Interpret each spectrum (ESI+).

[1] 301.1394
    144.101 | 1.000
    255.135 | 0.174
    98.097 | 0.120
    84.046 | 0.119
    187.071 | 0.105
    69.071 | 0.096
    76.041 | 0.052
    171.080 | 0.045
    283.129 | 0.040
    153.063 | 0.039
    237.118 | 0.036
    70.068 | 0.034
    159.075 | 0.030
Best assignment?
Composition C13H21N2O6+; not identified further. Class: Carboxylic acids and derivatives. Confidence 0.99. Retention 8.3 min.
Assigned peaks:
  69.071 = C5H9+
  76.041 = C2H6NO2+
  84.046 = C4H6NO+
  98.097 = C6H12N+
  144.101 = C7H14NO2+
  171.080 = C12H11O+
  187.071 = C7H11N2O4+
  255.135 = C12H19N2O4+ loss of CH2O2
  283.129 = C13H19N2O5+ loss of H2O

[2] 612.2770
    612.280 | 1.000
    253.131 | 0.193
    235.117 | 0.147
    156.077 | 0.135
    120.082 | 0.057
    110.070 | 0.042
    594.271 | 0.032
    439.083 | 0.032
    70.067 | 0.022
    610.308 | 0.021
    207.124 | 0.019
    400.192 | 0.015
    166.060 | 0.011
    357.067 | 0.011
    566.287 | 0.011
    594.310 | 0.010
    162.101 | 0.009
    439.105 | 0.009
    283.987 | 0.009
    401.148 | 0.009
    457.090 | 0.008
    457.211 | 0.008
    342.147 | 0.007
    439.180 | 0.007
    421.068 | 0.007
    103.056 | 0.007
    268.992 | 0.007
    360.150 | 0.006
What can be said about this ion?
Ion C29H38N7O8+, likely [M+H]+ of C29H37N7O8; structure open. Confidence 0.97. Retention 8.3 min.
Assigned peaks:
  110.070 = C5H8N3+
  120.082 = C8H10N+
  156.077 = C6H10N3O2+
  253.131 = C11H17N4O3+
  594.271 = C29H36N7O7+ loss of H2O
  612.280 = precursor

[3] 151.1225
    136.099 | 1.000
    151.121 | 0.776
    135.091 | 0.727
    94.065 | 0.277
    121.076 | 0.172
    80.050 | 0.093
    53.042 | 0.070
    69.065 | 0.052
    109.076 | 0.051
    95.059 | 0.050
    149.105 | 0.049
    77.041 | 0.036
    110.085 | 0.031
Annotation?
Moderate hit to Diethylmethyl pyrazine, c1nc(CC)c(CC)nc1C; C9H14N2 as [M+H]+. The formula is firmer than the structure. Class: Organoheterocyclic compounds / Diazines. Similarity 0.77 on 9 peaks. Retention 8.4 min.
Assigned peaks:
  80.050 = C5H6N+ loss of C4H9N
  94.065 = C6H8N+ loss of C3H7N
  95.059 = C5H7N2+ loss of C4H8
  109.076 = C6H9N2+ loss of C3H6
  121.076 = C7H9N2+ loss of C2H6
  135.091 = C8H11N2+ loss of CH4
  151.121 = precursor

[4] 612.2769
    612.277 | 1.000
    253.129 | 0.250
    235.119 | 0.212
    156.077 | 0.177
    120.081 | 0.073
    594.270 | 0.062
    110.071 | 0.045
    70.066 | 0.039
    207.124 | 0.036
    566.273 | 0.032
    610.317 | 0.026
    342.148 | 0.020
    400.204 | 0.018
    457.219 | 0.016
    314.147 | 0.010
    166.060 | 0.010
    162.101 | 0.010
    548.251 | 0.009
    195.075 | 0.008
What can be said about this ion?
Ion C29H38N7O8+, likely [M+H]+ of C29H37N7O8; structure open. Confidence 0.99. Retention 8.4 min.
Assigned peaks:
  70.066 = C4H8N+
  110.071 = C5H8N3+
  120.081 = C8H10N+
  156.077 = C6H10N3O2+
  314.147 = C12H20N5O5+
  400.204 = C25H26N3O2+
  566.273 = C28H36N7O6+ loss of CH2O2
  594.270 = C29H36N7O7+ loss of H2O
  612.277 = precursor

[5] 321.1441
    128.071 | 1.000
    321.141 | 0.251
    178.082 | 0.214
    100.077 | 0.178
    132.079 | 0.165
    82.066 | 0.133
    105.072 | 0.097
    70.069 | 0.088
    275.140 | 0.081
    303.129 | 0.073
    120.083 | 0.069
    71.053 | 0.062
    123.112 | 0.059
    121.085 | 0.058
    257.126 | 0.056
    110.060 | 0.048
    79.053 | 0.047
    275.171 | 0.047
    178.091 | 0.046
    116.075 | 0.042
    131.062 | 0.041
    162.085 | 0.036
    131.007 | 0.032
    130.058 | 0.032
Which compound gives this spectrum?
Ion C16H21N2O5+, likely [M+H]+ of C16H20N2O5; structure open. Class: Carboxylic acids and derivatives. Confidence 0.94. Retention 8.4 min.
Assigned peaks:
  79.053 = C6H7+
  82.066 = C5H8N+
  100.077 = C5H10NO+
  110.060 = C6H8NO+
  128.071 = C6H10NO2+
  275.140 = C15H19N2O3+ loss of CH2O2
Candidates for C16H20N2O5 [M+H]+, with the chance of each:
  O=C(CN1CCCC1C(=O)O)NC(Cc1ccccc1)C(=O)O (in silico): 0.19
  other: 0.81

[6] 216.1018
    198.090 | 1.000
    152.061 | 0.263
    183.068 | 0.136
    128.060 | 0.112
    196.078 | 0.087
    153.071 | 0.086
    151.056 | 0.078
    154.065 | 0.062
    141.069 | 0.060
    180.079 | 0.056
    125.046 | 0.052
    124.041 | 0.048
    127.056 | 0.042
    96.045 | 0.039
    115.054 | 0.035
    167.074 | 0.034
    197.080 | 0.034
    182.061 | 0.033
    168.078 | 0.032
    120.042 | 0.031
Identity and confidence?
Ion C13H14NO2+, likely [M+H]+ of C13H13NO2; structure open. Confidence 1.00. Retention 8.5 min.
Assigned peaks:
  141.069 = C11H9+ loss of C2H5NO2
  153.071 = C12H9+ loss of CH5NO2
  198.090 = C13H12NO+ loss of H2O

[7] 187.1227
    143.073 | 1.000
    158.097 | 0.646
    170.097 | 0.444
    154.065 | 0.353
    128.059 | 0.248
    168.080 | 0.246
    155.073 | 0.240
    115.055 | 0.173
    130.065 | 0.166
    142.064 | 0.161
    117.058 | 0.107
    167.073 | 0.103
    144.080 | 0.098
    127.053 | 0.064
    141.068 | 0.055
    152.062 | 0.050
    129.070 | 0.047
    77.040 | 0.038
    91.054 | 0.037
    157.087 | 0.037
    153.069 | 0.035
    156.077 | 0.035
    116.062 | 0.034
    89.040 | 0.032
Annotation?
Ion C12H15N2+, likely [M+H]+ of C12H14N2; structure open. Confidence 0.99. Retention 8.6 min.
Assigned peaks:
  115.055 = C9H7+ loss of C3H8N2
  129.070 = C10H9+ loss of C2H6N2
  130.065 = C9H8N+ loss of C3H7N
  142.064 = C10H8N+ loss of C2H7N
  144.080 = C10H10N+ loss of C2H5N
  158.097 = C11H12N+ loss of CH3N
  170.097 = C12H12N+ loss of NH3
Candidates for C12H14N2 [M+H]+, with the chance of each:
  Tetrahydroharman, CC1NCCc2c1[nH]c1ccccc21: 0.51
  1-methyl-2,3,4,5-tetrahydro-1H-pyrido[4,3-b]indole, CC1NCCc2[nH]c3ccccc3c21: 0.06
  other: 0.43

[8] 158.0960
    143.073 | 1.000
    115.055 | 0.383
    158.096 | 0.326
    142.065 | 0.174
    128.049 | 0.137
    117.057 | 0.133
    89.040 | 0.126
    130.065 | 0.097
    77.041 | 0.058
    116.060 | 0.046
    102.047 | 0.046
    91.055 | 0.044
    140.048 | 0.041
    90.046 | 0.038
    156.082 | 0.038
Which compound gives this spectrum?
Composition C11H12N+; not identified further. Possibly formed in the source. Confidence 1.00. Retention 8.6 min.
Assigned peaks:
  89.040 = C7H5+ loss of C4H7N
  91.055 = C7H7+ loss of C4H5N
  115.055 = C9H7+ loss of C2H5N
  128.049 = C9H6N+ loss of C2H6
  130.065 = C9H8N+ loss of C2H4
  142.065 = C10H8N+ loss of CH4
  158.096 = precursor

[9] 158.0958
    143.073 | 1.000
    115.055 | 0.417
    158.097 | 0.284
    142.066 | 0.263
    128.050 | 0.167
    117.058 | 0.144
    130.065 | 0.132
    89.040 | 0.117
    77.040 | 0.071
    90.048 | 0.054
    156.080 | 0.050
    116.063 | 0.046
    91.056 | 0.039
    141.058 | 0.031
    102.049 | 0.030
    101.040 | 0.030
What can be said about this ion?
Composition C11H12N+; not identified further. Possibly formed in the source. Confidence 1.00. Retention 8.6 min.
Assigned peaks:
  77.040 = C6H5+ loss of C5H7N
  115.055 = C9H7+ loss of C2H5N
  128.050 = C9H6N+ loss of C2H6
  130.065 = C9H8N+ loss of C2H4
  142.066 = C10H8N+ loss of CH4
  158.097 = precursor

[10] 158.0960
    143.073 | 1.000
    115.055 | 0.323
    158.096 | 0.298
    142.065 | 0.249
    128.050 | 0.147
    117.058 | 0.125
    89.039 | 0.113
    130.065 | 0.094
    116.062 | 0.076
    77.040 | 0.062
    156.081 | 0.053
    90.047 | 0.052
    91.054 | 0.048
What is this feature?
Composition C11H12N+; not identified further. Possibly formed in the source. Confidence 1.00. Retention 8.6 min.
Assigned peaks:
  77.040 = C6H5+ loss of C5H7N
  89.039 = C7H5+ loss of C4H7N
  91.054 = C7H7+ loss of C4H5N
  115.055 = C9H7+ loss of C2H5N
  128.050 = C9H6N+ loss of C2H6
  130.065 = C9H8N+ loss of C2H4
  142.065 = C10H8N+ loss of CH4
  158.096 = precursor

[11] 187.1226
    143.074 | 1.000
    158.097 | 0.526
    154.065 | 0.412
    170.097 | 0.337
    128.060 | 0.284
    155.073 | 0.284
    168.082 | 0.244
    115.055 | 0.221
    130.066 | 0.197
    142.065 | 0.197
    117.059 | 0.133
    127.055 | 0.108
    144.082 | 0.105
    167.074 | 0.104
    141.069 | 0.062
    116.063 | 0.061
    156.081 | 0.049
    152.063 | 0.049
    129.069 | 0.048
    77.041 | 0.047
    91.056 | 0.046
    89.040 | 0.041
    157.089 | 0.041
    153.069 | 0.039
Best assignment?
Ion C12H15N2+, likely [M+H]+ of C12H14N2; structure open. Confidence 0.98. Retention 8.6 min.
Assigned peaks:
  115.055 = C9H7+ loss of C3H8N2
  127.055 = C10H7+ loss of C2H8N2
  129.069 = C10H9+ loss of C2H6N2
  130.066 = C9H8N+ loss of C3H7N
  141.069 = C11H9+ loss of CH6N2
  142.065 = C10H8N+ loss of C2H7N
  144.082 = C10H10N+ loss of C2H5N
  156.081 = C11H10N+ loss of CH5N
  158.097 = C11H12N+ loss of CH3N
  170.097 = C12H12N+ loss of NH3
Candidates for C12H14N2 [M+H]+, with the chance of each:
  Tetrahydroharman, CC1NCCc2c1[nH]c1ccccc21: 0.50
  1-methyl-2,3,4,5-tetrahydro-1H-pyrido[4,3-b]indole, CC1NCCc2[nH]c3ccccc3c21: 0.06
  other: 0.44

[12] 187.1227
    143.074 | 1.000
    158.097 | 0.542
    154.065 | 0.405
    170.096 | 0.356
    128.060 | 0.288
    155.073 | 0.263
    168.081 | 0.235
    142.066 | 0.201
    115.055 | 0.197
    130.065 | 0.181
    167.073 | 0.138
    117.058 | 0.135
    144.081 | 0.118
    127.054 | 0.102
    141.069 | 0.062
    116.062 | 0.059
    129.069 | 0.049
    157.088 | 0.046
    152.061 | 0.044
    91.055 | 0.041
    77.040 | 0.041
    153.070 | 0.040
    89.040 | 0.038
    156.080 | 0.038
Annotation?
Ion C12H15N2+, likely [M+H]+ of C12H14N2; structure open. Confidence 0.98. Retention 8.6 min.
Assigned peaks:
  91.055 = C7H7+ loss of C5H8N2
  115.055 = C9H7+ loss of C3H8N2
  127.054 = C10H7+ loss of C2H8N2
  129.069 = C10H9+ loss of C2H6N2
  130.065 = C9H8N+ loss of C3H7N
  142.066 = C10H8N+ loss of C2H7N
  144.081 = C10H10N+ loss of C2H5N
  158.097 = C11H12N+ loss of CH3N
  170.096 = C12H12N+ loss of NH3
Candidates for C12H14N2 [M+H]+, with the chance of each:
  Tetrahydroharman, CC1NCCc2c1[nH]c1ccccc21: 0.50
  1-methyl-2,3,4,5-tetrahydro-1H-pyrido[4,3-b]indole, CC1NCCc2[nH]c3ccccc3c21: 0.06
  other: 0.44

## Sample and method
Source given for the study: vinegar
Mass spectrometer: Agilent 5977B,  TripleTOF5600
Material: commercial vinegar
Study: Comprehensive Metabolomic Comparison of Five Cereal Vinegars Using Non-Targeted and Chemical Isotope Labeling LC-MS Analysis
Keywords: GC-MS, LC-MS
Repository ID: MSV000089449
